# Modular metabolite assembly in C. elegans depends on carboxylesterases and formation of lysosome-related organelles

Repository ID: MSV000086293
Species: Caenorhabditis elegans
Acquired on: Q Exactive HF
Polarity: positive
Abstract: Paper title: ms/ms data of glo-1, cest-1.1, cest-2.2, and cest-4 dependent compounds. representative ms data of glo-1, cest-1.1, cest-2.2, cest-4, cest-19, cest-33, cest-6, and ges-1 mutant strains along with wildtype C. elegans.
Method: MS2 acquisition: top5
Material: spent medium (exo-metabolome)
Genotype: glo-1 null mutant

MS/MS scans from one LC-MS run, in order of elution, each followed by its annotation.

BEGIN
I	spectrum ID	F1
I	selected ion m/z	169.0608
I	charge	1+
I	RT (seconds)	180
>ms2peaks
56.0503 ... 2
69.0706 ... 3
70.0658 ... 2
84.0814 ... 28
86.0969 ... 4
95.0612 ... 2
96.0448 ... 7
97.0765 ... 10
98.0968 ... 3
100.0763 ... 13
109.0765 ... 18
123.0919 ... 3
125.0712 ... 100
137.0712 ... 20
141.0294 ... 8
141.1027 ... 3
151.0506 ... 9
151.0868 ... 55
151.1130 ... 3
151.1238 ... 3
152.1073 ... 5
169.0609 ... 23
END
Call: C7H9N2O3+; most likely C7H8N2O3 as [M+H]+. No structure assigned.
Assigned peaks: m/z 169.0609 C7H9N2O3+ precursor | m/z 151.0506 C7H7N2O2+ (H2O lost) | m/z 141.0294 C5H5N2O3+ (C2H4 lost) | m/z 125.0712 C6H9N2O+ (CO2 lost) | m/z 97.0765 C5H9N2+ (C2O3 lost) | m/z 96.0448 C5H6NO+ (C2H3NO2 lost)

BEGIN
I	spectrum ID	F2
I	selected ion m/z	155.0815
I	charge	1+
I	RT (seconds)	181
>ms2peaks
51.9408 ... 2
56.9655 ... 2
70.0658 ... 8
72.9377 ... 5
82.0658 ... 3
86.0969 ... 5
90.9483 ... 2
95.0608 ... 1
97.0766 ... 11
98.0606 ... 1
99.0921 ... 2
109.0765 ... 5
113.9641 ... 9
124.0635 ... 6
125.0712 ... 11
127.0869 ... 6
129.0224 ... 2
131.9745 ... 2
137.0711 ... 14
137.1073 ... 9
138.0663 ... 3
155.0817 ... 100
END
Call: Ion formula C7H11N2O2+; adduct and structure open.
Assigned peaks: m/z 155.0817 C7H11N2O2+ precursor | m/z 137.0711 C7H9N2O+ (H2O lost) | m/z 127.0869 C6H11N2O+ (CO lost) | m/z 125.0712 C6H9N2O+ (CH2O lost) | m/z 124.0635 C6H8N2O+• | m/z 109.0765 C6H9N2+ (CH2O2 lost) | m/z 99.0921 C5H11N2+ (C2O2 lost) | m/z 98.0606 C5H8NO+ (C2H3NO lost) | m/z 97.0766 C5H9N2+ (C2H2O2 lost) | m/z 95.0608 C5H7N2+ (C2H4O2 lost) | m/z 82.0658 C5H8N+ (C2H3NO2 lost) | m/z 70.0658 C4H8N+ (C3H3NO2 lost)

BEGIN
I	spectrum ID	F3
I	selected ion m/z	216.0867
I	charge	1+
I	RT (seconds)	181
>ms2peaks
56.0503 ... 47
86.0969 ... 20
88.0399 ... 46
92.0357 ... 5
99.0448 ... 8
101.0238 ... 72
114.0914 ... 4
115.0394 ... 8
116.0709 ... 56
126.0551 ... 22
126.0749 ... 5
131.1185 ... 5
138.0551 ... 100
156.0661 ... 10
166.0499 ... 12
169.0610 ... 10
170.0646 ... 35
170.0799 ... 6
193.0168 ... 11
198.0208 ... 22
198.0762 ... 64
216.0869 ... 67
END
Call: Ion formula C9H14NO5+; adduct and structure open. Likely class: Carboxylic acids and derivatives.
Assigned peaks: m/z 216.0869 C9H14NO5+ precursor | m/z 198.0762 C9H12NO4+ (H2O lost) | m/z 166.0499 C8H8NO3+ (CH6O2 lost) | m/z 156.0661 C7H10NO3+ (C2H4O2 lost) | m/z 138.0551 C7H8NO2+ (C2H6O3 lost) | m/z 126.0551 C6H8NO2+ (C3H6O3 lost) | m/z 116.0709 C5H10NO2+ (C4H4O3 lost) | m/z 115.0394 C5H7O3+ (C4H7NO2 lost) | m/z 114.0914 C6H12NO+ (C3H2O4 lost) | m/z 101.0238 C4H5O3+ (C5H9NO2 lost) | m/z 99.0448 C5H7O2+ (C4H7NO3 lost) | m/z 88.0399 C3H6NO2+ (C6H8O3 lost) | m/z 86.0969 C5H12N+ (C4H2O5 lost) | m/z 56.0503 C3H6N+ (C6H8O5 lost)

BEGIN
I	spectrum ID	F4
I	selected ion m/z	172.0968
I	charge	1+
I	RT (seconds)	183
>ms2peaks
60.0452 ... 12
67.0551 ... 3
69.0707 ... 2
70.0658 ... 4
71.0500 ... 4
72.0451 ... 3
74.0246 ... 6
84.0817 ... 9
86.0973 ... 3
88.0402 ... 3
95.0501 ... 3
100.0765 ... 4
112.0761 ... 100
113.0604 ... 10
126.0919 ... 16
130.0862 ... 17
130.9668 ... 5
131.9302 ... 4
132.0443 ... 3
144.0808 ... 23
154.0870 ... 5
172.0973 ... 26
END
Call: Ion formula C8H14NO3+; adduct and structure open.
Assigned peaks: m/z 172.0973 C8H14NO3+ precursor | m/z 154.0870 C8H12NO2+ (H2O lost) | m/z 130.0862 C6H12NO2+ (C2H2O lost) | m/z 126.0919 C7H12NO+ (CH2O2 lost) | m/z 113.0604 C6H9O2+ (C2H5NO lost) | m/z 112.0761 C6H10NO+ (C2H4O2 lost) | m/z 84.0817 C5H10N+ (C3H4O3 lost) | m/z 74.0246 C2H4NO2+ (C6H10O lost) | m/z 71.0500 C4H7O+ (C4H7NO2 lost) | m/z 60.0452 C2H6NO+ (C6H8O2 lost)

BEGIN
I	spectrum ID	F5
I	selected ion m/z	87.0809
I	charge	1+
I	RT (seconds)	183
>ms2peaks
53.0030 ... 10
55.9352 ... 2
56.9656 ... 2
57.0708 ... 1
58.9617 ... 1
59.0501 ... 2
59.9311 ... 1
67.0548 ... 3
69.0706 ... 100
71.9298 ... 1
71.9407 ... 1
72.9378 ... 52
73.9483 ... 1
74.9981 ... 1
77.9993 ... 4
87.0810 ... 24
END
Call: Ion formula C5H11O+; adduct and structure open.
Assigned peaks: m/z 87.0810 C5H11O+ precursor | m/z 69.0706 C5H9+ (H2O lost)
Structure candidates for C5H10O [M+H]+, most likely first: Cyclopentanol, OC1CCCC1: 18% | 2-methyl-3-buten-2-ol, C=CC(C)(C)O: 5% | 2-Methyltetrahydrofuran, CC1CCCO1: 5% | 3-Methyl-3-buten-2-ol, (R)-, C=C(C)C(C)O: 3% | other: 69%

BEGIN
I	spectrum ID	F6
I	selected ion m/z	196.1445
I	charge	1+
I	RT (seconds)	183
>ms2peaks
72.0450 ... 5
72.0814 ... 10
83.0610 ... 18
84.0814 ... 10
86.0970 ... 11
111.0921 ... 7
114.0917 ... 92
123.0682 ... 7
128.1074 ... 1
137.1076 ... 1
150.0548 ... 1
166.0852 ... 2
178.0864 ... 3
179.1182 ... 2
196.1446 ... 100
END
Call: Ion formula C10H18N3O+; adduct and structure open.
Assigned peaks: m/z 196.1446 C10H18N3O+ precursor | m/z 114.0917 C6H12NO+ (C4H6N2 lost) | m/z 111.0921 C6H11N2+ (C4H7NO lost) | m/z 86.0970 C5H12N+ (C5H6N2O lost) | m/z 84.0814 C5H10N+ (C5H8N2O lost) | m/z 83.0610 C4H7N2+ (C6H11NO lost) | m/z 72.0814 C4H10N+ (C6H8N2O lost) | m/z 72.0450 C3H6NO+ (C7H12N2 lost)

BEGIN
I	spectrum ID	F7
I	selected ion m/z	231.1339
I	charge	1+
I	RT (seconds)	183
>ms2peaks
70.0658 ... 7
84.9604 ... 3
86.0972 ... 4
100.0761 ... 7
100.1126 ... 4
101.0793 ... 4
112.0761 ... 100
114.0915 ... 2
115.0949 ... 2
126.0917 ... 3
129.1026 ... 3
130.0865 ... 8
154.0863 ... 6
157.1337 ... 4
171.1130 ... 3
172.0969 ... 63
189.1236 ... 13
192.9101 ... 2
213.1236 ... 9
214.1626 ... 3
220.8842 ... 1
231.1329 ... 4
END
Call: C10H19N2O4+; most likely C10H18N2O4 as [M+H]+. No structure assigned. Likely class: Carboxylic acids and derivatives.
Assigned peaks: m/z 231.1329 C10H19N2O4+ precursor | m/z 213.1236 C10H17N2O3+ (H2O lost) | m/z 189.1236 C8H17N2O3+ (C2H2O lost) | m/z 172.0969 C8H14NO3+ (C2H5NO lost) | m/z 154.0863 C8H12NO2+ (C2H7NO2 lost) | m/z 130.0865 C6H12NO2+ (C4H7NO2 lost) | m/z 112.0761 C6H10NO+ (C4H9NO3 lost) | m/z 100.0761 C5H10NO+ (C5H9NO3 lost) | m/z 70.0658 C4H8N+ (C6H11NO4 lost)

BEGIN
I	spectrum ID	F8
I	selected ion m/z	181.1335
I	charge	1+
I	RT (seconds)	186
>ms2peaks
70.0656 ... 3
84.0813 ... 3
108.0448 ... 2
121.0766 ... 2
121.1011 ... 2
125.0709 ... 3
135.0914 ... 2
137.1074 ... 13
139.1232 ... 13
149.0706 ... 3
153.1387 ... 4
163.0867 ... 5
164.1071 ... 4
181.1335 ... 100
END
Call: Ion formula C10H17N2O+; adduct and structure open.
Assigned peaks: m/z 181.1335 C10H17N2O+ precursor | m/z 164.1071 C10H14NO+ (NH3 lost) | m/z 153.1387 C9H17N2+ (CO lost) | m/z 139.1232 C8H15N2+ (C2H2O lost) | m/z 137.1074 C8H13N2+ (C2H4O lost) | m/z 135.0914 C8H11N2+ (C2H6O lost) | m/z 125.0709 C6H9N2O+ (C4H8 lost) | m/z 121.1011 C9H13+ (CH4N2O lost) | m/z 121.0766 C7H9N2+ (C3H8O lost) | m/z 108.0448 C6H6NO+ (C4H11N lost) | m/z 84.0813 C5H10N+ (C5H7NO lost) | m/z 70.0656 C4H8N+ (C6H9NO lost)

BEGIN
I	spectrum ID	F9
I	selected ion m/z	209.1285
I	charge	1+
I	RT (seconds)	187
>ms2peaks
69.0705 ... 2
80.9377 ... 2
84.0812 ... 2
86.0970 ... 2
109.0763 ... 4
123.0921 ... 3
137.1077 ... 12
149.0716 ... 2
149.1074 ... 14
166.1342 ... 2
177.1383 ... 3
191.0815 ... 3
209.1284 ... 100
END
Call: Ion formula C11H17N2O2+; adduct and structure open.
Assigned peaks: m/z 209.1284 C11H17N2O2+ precursor | m/z 149.1074 C9H13N2+ (C2H4O2 lost) | m/z 149.0716 C8H9N2O+ (C3H8O lost) | m/z 137.1077 C8H13N2+ (C3H4O2 lost) | m/z 123.0921 C7H11N2+ (C4H6O2 lost) | m/z 109.0763 C6H9N2+ (C5H8O2 lost) | m/z 86.0970 C5H12N+ (C6H5NO2 lost) | m/z 84.0812 C5H10N+ (C6H7NO2 lost) | m/z 69.0705 C5H9+ (C6H8N2O2 lost)

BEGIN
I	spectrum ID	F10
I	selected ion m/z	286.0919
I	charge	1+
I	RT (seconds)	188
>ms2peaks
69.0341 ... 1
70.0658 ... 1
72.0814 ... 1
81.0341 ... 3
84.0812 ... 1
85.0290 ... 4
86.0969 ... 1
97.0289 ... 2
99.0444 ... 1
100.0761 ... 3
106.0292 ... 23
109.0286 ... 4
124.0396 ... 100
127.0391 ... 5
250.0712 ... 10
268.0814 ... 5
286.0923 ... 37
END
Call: Ion formula C12H16NO7+; adduct and structure open.
Assigned peaks: m/z 286.0923 C12H16NO7+ precursor | m/z 250.0712 C12H12NO5+ (2 H2O lost) | m/z 127.0391 C6H7O3+ (C6H9NO4 lost) | m/z 124.0396 C6H6NO2+ (C6H10O5 lost) | m/z 109.0286 C6H5O2+ (C6H11NO5 lost) | m/z 106.0292 C6H4NO+ (C6H12O6 lost)
Structure candidates, most likely first: Buchananine, O=C(OCC1OC(O)C(O)C(O)C1O)c1cccnc1 as [M+H]+: 25% | O=CC(O)C(O)C(O)C(O)COC(=O)c1ccncc1 as [M+H]+: 6% | O=CC(O)C(O)C(O)C(O)COC(=O)c1cccnc1 as [M+H]+: 5% | N-Glucosylnicotinate, O=C(O)c1ccc[n+](C2OC(CO)C(O)C(O)C2O)c1 as [M]+: 3% | other: 61%

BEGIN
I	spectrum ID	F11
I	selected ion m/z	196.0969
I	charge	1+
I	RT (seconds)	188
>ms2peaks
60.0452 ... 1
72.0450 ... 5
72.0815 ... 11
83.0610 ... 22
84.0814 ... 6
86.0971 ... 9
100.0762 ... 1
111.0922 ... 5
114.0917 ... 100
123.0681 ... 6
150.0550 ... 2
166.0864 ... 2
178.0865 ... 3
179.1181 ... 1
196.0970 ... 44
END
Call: Ion formula C10H14NO3+; adduct and structure open.
Assigned peaks: m/z 196.0970 C10H14NO3+ precursor | m/z 114.0917 C6H12NO+ (C4H2O2 lost) | m/z 84.0814 C5H10N+ (C5H4O3 lost) | m/z 72.0815 C4H10N+ (C6H4O3 lost) | m/z 72.0450 C3H6NO+ (C7H8O2 lost)

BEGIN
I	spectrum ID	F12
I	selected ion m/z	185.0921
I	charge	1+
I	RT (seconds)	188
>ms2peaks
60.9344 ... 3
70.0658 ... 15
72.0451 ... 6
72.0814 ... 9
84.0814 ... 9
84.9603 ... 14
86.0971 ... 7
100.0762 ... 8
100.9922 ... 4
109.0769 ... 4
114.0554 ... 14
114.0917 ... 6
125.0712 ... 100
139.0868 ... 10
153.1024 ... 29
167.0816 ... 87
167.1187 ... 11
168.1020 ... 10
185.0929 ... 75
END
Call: C8H13N2O3+; most likely C8H12N2O3 as [M+H]+. No structure assigned.
Assigned peaks: m/z 185.0929 C8H13N2O3+ precursor | m/z 167.0816 C8H11N2O2+ (H2O lost) | m/z 139.0868 C7H11N2O+ (CH2O2 lost) | m/z 125.0712 C6H9N2O+ (C2H4O2 lost) | m/z 114.0917 C6H12NO+ (C2HNO2 lost) | m/z 114.0554 C5H8NO2+ (C3H5NO lost) | m/z 100.0762 C5H10NO+ (C3H3NO2 lost) | m/z 86.0971 C5H12N+ (C3HNO3 lost) | m/z 84.0814 C5H10N+ (C3H3NO3 lost) | m/z 72.0814 C4H10N+ (C4H3NO3 lost) | m/z 72.0451 C3H6NO+ (C5H7NO2 lost) | m/z 70.0658 C4H8N+ (C4H5NO3 lost)

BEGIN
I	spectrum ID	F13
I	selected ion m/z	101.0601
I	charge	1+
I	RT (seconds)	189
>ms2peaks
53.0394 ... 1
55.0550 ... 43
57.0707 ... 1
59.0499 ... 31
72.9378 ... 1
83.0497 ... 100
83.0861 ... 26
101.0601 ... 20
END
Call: C5H9O2+; most likely C5H8O2 as [M+H]+. No structure assigned. Likely class: Lactones.
Assigned peaks: m/z 101.0601 C5H9O2+ precursor | m/z 83.0497 C5H7O+ (H2O lost) | m/z 59.0499 C3H7O+ (C2H2O lost) | m/z 55.0550 C4H7+ (CH2O2 lost)
Structure candidates for C5H8O2 [M+H]+, most likely first: Gamma-Valerolactone, CC1CCC(=O)O1: 27% | 4-ethyloxetan-2-one, CCC1CC(=O)O1: 4% | 5-valerolactone, O=C1CCCCO1: 4% | pent-2-enoic acid, CCC=CC(=O)O: 4% | other: 61%

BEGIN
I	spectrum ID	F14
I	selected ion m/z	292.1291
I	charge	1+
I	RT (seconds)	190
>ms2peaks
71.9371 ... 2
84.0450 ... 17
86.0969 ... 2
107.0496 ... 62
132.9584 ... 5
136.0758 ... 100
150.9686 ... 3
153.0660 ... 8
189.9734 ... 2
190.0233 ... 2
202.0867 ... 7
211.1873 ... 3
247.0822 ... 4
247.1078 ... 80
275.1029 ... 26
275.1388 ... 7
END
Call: Ion formula C14H18N3O4+; adduct and structure open. Likely class: Carboxylic acids and derivatives.
Assigned peaks: m/z 275.1029 C14H15N2O4+ (NH3 lost) | m/z 247.1078 C13H15N2O3+ (CH3NO lost) | m/z 202.0867 C12H12NO2+ (C2H6N2O2 lost) | m/z 153.0660 C7H9N2O2+ (C7H9NO2 lost) | m/z 136.0758 C8H10NO+ (C6H8N2O3 lost) | m/z 107.0496 C7H7O+ (C7H11N3O3 lost) | m/z 84.0450 C4H6NO+
Structure candidates for C14H17N3O4 [M+H]+, most likely first: NC(=O)CCC1NC(=O)C(Cc2ccc(O)cc2)NC1=O (in silico): 12% | other: 88%

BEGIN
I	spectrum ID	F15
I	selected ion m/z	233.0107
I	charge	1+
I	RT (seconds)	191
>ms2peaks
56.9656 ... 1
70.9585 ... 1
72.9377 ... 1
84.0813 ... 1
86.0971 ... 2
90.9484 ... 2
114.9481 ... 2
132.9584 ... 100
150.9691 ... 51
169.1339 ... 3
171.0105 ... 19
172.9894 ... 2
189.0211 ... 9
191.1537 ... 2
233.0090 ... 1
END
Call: Unassigned.

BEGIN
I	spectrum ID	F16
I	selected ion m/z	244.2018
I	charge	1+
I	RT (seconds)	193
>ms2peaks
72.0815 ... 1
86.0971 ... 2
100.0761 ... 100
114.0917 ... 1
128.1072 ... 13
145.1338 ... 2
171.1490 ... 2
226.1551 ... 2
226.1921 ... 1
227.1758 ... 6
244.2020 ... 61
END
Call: C12H26N3O2+; most likely C12H25N3O2 as [M+H]+. No structure assigned.
Assigned peaks: m/z 244.2020 C12H26N3O2+ precursor | m/z 227.1758 C12H23N2O2+ (NH3 lost) | m/z 128.1072 C7H14NO+ (C5H12N2O lost) | m/z 100.0761 C5H10NO+ (C7H16N2O lost)
Structure candidates for C12H25N3O2 [M+H]+, most likely first: CCC(=O)NCCCCNCCCNC(C)=O (in silico): 11% | CCC(=O)NCCCNCCCCNC(C)=O (in silico): 5% | other: 84%

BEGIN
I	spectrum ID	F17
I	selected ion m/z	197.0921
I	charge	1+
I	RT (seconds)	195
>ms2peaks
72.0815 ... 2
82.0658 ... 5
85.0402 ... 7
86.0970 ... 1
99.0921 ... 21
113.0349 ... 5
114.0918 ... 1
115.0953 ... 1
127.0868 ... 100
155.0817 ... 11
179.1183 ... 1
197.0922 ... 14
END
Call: Ion formula C9H13N2O3+; adduct and structure open.
Assigned peaks: m/z 197.0922 C9H13N2O3+ precursor | m/z 155.0817 C7H11N2O2+ (C2H2O lost) | m/z 127.0868 C6H11N2O+ (C3H2O2 lost) | m/z 113.0349 C4H5N2O2+ (C5H8O lost) | m/z 99.0921 C5H11N2+ (C4H2O3 lost) | m/z 85.0402 C3H5N2O+ (C6H8O2 lost) | m/z 82.0658 C5H8N+ (C4H5NO3 lost)

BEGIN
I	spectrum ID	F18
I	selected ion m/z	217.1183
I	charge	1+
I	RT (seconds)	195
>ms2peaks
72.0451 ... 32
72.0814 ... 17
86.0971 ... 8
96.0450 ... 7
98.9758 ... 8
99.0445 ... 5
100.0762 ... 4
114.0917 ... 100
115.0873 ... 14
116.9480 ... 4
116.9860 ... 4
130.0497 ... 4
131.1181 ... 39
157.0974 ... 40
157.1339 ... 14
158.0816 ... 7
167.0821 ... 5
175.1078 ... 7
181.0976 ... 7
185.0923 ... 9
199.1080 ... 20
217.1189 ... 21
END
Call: C9H17N2O4+; most likely C9H16N2O4 as [M+H]+. No structure assigned. Likely class: Carboxylic acids and derivatives.
Assigned peaks: m/z 217.1189 C9H17N2O4+ precursor | m/z 199.1080 C9H15N2O3+ (H2O lost) | m/z 185.0923 C8H13N2O3+ (CH4O lost) | m/z 181.0976 C9H13N2O2+ (2 H2O lost) | m/z 175.1078 C7H15N2O3+ (C2H2O lost) | m/z 167.0821 C8H11N2O2+ (CH6O2 lost) | m/z 158.0816 C7H12NO3+ (C2H5NO lost) | m/z 157.0974 C7H13N2O2+ (C2H4O2 lost) | m/z 131.1181 C6H15N2O+ (C3H2O3 lost) | m/z 115.0873 C5H11N2O+ (C4H6O3 lost) | m/z 114.0917 C6H12NO+ (C3H5NO3 lost) | m/z 100.0762 C5H10NO+ (C4H7NO3 lost) | m/z 99.0445 C5H7O2+ (C4H10N2O2 lost) | m/z 96.0450 C5H6NO+ (C4H11NO3 lost) | m/z 86.0971 C5H12N+ (C4H5NO4 lost) | m/z 72.0814 C4H10N+ (C5H7NO4 lost) | m/z 72.0451 C3H6NO+ (C6H11NO3 lost)
Structure candidates for C9H16N2O4 [M+H]+, most likely first: CC(=O)NCCCCNC(=O)CC(=O)O (in silico): 20% | other: 80%

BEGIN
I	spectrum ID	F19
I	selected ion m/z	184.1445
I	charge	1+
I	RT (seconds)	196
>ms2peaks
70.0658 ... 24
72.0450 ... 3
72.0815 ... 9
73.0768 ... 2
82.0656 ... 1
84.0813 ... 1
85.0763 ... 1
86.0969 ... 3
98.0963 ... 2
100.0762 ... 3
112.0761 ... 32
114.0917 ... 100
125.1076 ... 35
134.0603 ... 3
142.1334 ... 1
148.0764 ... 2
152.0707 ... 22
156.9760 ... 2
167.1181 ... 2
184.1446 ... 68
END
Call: Tentative composition C9H18N3O+. Another ion of the same compound would help confirm this.
Assigned peaks: m/z 184.1446 C9H18N3O+ precursor | m/z 125.1076 C7H13N2+ (C2H5NO lost) | m/z 114.0917 C6H12NO+ (C3H6N2 lost) | m/z 112.0761 C6H10NO+ (C3H8N2 lost) | m/z 72.0815 C4H10N+ (C5H8N2O lost) | m/z 70.0658 C4H8N+ (C5H10N2O lost)

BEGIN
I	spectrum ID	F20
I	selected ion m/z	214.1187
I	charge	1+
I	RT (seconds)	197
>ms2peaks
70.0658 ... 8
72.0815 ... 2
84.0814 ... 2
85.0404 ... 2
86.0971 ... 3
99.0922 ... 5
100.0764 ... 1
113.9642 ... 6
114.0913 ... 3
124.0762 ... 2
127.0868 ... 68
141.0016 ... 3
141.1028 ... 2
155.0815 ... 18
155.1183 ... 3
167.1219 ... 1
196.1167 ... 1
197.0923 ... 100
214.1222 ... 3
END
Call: C9H16N3O3+; most likely C9H15N3O3 as [M+H]+. No structure assigned. Likely class: Carboxylic acids and derivatives.
Assigned peaks: m/z 197.0923 C9H13N2O3+ (NH3 lost) | m/z 155.0815 C7H11N2O2+ (C2H5NO lost) | m/z 127.0868 C6H11N2O+ (C3H5NO2 lost) | m/z 99.0922 C5H11N2+ (C4H5NO3 lost) | m/z 70.0658 C4H8N+ (C5H8N2O3 lost)
Structure candidates for C9H15N3O3 [M+H]+, most likely first: 2-[(2S,5S)-3,6-dioxo-5-propan-2-ylpiperazin-2-yl]acetamide, CC(C)C1NC(=O)C(CC(N)=O)NC1=O (in silico): 21% | other: 79%

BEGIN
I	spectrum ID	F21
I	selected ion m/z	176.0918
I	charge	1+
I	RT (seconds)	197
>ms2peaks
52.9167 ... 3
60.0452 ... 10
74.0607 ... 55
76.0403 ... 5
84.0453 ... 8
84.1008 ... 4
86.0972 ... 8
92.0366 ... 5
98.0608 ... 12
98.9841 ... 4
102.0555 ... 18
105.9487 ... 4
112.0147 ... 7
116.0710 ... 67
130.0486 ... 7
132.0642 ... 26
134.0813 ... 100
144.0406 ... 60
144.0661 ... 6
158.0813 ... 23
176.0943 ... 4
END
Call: C7H14NO4+; most likely C7H13NO4 as [M+H]+. No structure assigned. Likely class: Carboxylic acids and derivatives.
Assigned peaks: m/z 176.0943 C7H14NO4+ precursor | m/z 158.0813 C7H12NO3+ (H2O lost) | m/z 144.0661 C6H10NO3+ (CH4O lost) | m/z 134.0813 C5H12NO3+ (C2H2O lost) | m/z 116.0710 C5H10NO2+ (C2H4O2 lost) | m/z 102.0555 C4H8NO2+ (C3H6O2 lost) | m/z 98.0608 C5H8NO+ (C2H6O3 lost) | m/z 86.0972 C5H12N+ (C2H2O4 lost) | m/z 84.0453 C4H6NO+ (C3H8O3 lost) | m/z 76.0403 C2H6NO2+ (C5H8O2 lost) | m/z 74.0607 C3H8NO+ (C4H6O3 lost) | m/z 60.0452 C2H6NO+ (C5H8O3 lost)

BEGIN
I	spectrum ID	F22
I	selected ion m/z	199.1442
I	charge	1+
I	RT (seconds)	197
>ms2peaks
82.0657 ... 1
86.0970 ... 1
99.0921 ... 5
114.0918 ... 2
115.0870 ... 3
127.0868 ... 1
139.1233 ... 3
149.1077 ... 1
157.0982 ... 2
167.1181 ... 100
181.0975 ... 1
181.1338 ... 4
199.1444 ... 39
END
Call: Ion formula C10H19N2O2+; adduct and structure open.
Assigned peaks: m/z 199.1444 C10H19N2O2+ precursor | m/z 167.1181 C9H15N2O+ (CH4O lost) | m/z 99.0921 C5H11N2+ (C5H8O2 lost)

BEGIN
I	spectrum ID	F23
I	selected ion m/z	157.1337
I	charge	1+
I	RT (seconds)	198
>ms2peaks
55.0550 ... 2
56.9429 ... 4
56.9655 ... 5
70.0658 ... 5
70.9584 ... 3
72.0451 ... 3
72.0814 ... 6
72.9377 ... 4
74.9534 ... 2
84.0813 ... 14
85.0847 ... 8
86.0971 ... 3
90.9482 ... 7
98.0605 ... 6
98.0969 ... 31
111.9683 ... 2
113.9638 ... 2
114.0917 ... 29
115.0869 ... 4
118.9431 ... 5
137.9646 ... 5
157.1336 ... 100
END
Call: Ion formula C8H17N2O+; adduct and structure open.
Assigned peaks: m/z 157.1336 C8H17N2O+ precursor | m/z 115.0869 C5H11N2O+ (C3H6 lost) | m/z 114.0917 C6H12NO+ (C2H5N lost) | m/z 98.0969 C6H12N+ (C2H5NO lost) | m/z 98.0605 C5H8NO+ (C3H9N lost) | m/z 86.0971 C5H12N+ (C3H5NO lost) | m/z 84.0813 C5H10N+ (C3H7NO lost) | m/z 72.0814 C4H10N+ (C4H7NO lost) | m/z 72.0451 C3H6NO+ (C5H11N lost) | m/z 70.0658 C4H8N+ (C4H9NO lost) | m/z 55.0550 C4H7+ (C4H10N2O lost)

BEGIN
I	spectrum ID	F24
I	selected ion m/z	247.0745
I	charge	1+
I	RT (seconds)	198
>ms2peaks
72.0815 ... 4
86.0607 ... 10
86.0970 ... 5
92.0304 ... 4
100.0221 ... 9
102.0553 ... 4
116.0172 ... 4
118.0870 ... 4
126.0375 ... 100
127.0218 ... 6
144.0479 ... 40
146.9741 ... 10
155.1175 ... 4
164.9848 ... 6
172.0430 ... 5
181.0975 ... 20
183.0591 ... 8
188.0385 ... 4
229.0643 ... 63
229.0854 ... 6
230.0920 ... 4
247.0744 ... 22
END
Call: Tentative composition C9H15N2O4S+.
Assigned peaks: m/z 247.0744 C9H15N2O4S+ precursor | m/z 229.0643 C9H13N2O3S+ (H2O lost) | m/z 188.0385 C7H10NO3S+ (C2H5NO lost) | m/z 183.0591 C8H11N2OS+ (CH2O2 + H2O lost) | m/z 181.0975 C9H13N2O2+ (H2O2S lost) | m/z 172.0430 C7H10NO2S+ (C2H5NO2 lost) | m/z 144.0479 C6H10NOS+ (C3H5NO3 lost) | m/z 127.0218 C6H7OS+ (C3H8N2O3 lost) | m/z 126.0375 C6H8NS+ (C3H7NO4 lost) | m/z 116.0172 C4H6NOS+ (C5H9NO3 lost) | m/z 102.0553 C4H8NO2+ (C5H7NO2S lost) | m/z 100.0221 C4H6NS+ (C5H9NO4 lost) | m/z 86.0970 C5H12N+ (C4H3NO4S lost) | m/z 86.0607 C4H8NO+ (C5H7NO3S lost) | m/z 72.0815 C4H10N+ (C5H5NO4S lost)

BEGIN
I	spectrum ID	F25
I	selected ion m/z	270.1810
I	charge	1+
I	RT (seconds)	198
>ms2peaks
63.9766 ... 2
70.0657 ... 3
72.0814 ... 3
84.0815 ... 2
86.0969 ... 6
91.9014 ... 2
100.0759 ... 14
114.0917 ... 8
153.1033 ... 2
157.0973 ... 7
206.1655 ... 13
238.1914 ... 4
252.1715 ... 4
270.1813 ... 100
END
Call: Tentative composition C13H24N3O3+.
Assigned peaks: m/z 270.1813 C13H24N3O3+ precursor | m/z 252.1715 C13H22N3O2+ (H2O lost) | m/z 206.1655 C12H20N3+ (CH2O2 + H2O lost) | m/z 157.0973 C7H13N2O2+ (C6H11NO lost) | m/z 153.1033 C8H13N2O+ (C5H11NO2 lost) | m/z 114.0917 C6H12NO+ (C7H12N2O2 lost) | m/z 100.0759 C5H10NO+ (C8H14N2O2 lost) | m/z 86.0969 C5H12N+ (C8H12N2O3 lost) | m/z 84.0815 C5H10N+ (C8H14N2O3 lost) | m/z 72.0814 C4H10N+ (C9H14N2O3 lost) | m/z 70.0657 C4H8N+
